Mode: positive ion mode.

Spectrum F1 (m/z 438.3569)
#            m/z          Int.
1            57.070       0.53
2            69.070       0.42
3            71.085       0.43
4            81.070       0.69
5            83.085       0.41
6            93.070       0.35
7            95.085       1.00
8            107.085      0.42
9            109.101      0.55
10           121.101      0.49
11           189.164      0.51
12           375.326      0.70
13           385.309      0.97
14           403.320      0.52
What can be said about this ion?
The ion is best explained as C26H48NO4+. Retention 8.3 min.
Peak assignments: 57.070: C4H9+ | 69.070: C5H9+ | 71.085: C5H11+ | 81.070: C6H9+ | 83.085: C6H11+ | 93.070: C7H9+ | 95.085: C7H11+ | 107.085: C8H11+ | 109.101: C8H13+ | 189.164: C14H21+ | 375.326: C25H43O2+ (loss of CH5NO2) | 385.309: C26H41O2+ (loss of 2 H2O + NH3) | 403.320: C26H43O3+ (loss of H2O + NH3)

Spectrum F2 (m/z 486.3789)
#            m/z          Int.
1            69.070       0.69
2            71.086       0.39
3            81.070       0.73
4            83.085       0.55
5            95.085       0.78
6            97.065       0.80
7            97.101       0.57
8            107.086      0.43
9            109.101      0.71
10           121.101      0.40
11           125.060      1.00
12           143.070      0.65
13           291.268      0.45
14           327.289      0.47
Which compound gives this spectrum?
Likely formula C27H48O6 ([M+NH4]+, ion C27H52NO6+). Confidence 0.94. Retention 8.2 min.
Peak assignments: 69.070: C5H9+ | 71.086: C5H11+ | 81.070: C6H9+ | 83.085: C6H11+ | 95.085: C7H11+ | 97.065: C6H9O+ | 97.101: C7H13+ | 107.086: C8H11+ | 109.101: C8H13+ | 125.060: C7H9O2+ | 143.070: C7H11O3+ | 291.268: C20H35O+ | 327.289: C20H39O3+

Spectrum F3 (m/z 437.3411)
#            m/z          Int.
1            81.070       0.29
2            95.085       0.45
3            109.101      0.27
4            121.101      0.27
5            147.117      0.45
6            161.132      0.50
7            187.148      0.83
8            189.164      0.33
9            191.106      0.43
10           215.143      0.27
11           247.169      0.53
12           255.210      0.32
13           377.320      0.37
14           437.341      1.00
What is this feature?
Ion formula C30H45O2+; adduct and structure open. Confidence 0.99. Retention 8.1 min.
Peak assignments: 81.070: C6H9+ | 95.085: C7H11+ | 109.101: C8H13+ | 147.117: C11H15+ | 161.132: C12H17+ | 187.148: C14H19+ | 189.164: C14H21+ | 191.106: C12H15O2+ | 215.143: C15H19O+ | 247.169: C16H23O2+ | 255.210: C19H27+ | 377.320: C28H41+ (loss of C2H4O2) | 437.341: precursor

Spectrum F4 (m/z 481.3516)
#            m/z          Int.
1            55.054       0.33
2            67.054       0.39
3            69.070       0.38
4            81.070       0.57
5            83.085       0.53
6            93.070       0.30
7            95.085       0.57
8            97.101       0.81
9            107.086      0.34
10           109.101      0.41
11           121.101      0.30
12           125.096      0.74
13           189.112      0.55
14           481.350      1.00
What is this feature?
Tentative composition C28H49O6+. Confidence 0.81. Retention 8.2 min.
Peak assignments: 55.054: C4H7+ | 67.054: C5H7+ | 69.070: C5H9+ | 81.070: C6H9+ | 83.085: C6H11+ | 93.070: C7H9+ | 95.085: C7H11+ | 97.101: C7H13+ | 107.086: C8H11+ | 109.101: C8H13+ | 189.112: C9H17O4+ | 481.350: precursor

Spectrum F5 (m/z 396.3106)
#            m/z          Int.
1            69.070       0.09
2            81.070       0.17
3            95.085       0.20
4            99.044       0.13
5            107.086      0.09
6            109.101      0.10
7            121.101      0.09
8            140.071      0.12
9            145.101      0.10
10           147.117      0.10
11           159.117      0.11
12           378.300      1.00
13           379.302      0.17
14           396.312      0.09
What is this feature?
Ion formula C23H42NO4+; adduct and structure open. Confidence 0.97. Retention 8.0 min.
Peak assignments: 69.070: C5H9+ | 81.070: C6H9+ | 95.085: C7H11+ | 99.044: C5H7O2+ | 107.086: C8H11+ | 109.101: C8H13+ | 140.071: C7H10NO2+ | 145.101: C11H13+ | 147.117: C11H15+ | 159.117: C12H15+ | 378.300: C23H40NO3+ (loss of H2O) | 396.312: precursor

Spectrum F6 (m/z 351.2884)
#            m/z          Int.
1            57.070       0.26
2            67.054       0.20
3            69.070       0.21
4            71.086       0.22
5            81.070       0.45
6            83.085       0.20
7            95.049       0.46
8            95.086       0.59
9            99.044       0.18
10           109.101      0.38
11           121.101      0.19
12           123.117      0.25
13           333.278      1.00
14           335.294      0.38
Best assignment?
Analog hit: 8-hydroxy-8-(3-octyloxiran-2-yl)octanoic acid | CCCCCCCCC1OC1C(O)CCCCCCC(=O)O | [M+H-H2O]+ | delta +54.0470 | +C4H6. That gives C22H39O3+. The scaffold is a hypothesis. Retention 8.1 min.
Peak assignments: 57.070: C4H9+ | 67.054: C5H7+ | 69.070: C5H9+ | 71.086: C5H11+ | 81.070: C6H9+ | 83.085: C6H11+ | 95.086: C7H11+ | 109.101: C8H13+ | 123.117: C9H15+ | 333.278: C22H37O2+ (loss of H2O)

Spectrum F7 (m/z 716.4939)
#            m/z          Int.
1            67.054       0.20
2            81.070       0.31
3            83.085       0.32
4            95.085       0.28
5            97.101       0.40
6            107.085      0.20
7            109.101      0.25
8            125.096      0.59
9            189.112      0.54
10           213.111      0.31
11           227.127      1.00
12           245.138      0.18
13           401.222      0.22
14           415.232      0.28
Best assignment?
Likely formula C38H66O11 ([M+NH4]+, ion C38H70NO11+). Confidence 0.92. Retention 8.2 min.
Peak assignments: 67.054: C5H7+ | 81.070: C6H9+ | 83.085: C6H11+ | 95.085: C7H11+ | 97.101: C7H13+ | 107.085: C8H11+ | 109.101: C8H13+ | 189.112: C9H17O4+ | 213.111: C11H17O4+ | 227.127: C12H19O4+ | 245.138: C12H21O5+ | 415.232: C21H35O8+

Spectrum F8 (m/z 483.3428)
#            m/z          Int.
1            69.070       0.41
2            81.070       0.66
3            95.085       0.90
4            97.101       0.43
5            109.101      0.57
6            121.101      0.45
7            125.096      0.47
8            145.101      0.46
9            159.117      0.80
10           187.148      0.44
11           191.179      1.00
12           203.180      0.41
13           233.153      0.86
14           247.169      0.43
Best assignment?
Ion formula C29H48NaO4+; adduct and structure open. This ion alone may not settle the call. Confidence 0.95. Retention 8.1 min.
Peak assignments: 69.070: C5H9+ | 81.070: C6H9+ | 95.085: C7H11+ | 97.101: C7H13+ | 109.101: C8H13+ | 145.101: C11H13+ | 159.117: C12H15+ | 187.148: C14H19+ | 191.179: C14H23+ | 203.180: C15H23+ | 233.153: C15H21O2+ | 247.169: C16H23O2+

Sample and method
Source given for the study: built environment
Mass spectrometer: Q Exactive
Study design: Surfaces in office, research and teaching buildings were swabbed to profile the chemical makeup of the built environment. The design compares building types and surface materials, with blanks, pooled QC and standards as controls.
Setting: office building
Extract: 50% ethanol
Material: metal surface swab
Surface location: buildingMap
Method: C18 positive ESI Q Exactive Plus
Data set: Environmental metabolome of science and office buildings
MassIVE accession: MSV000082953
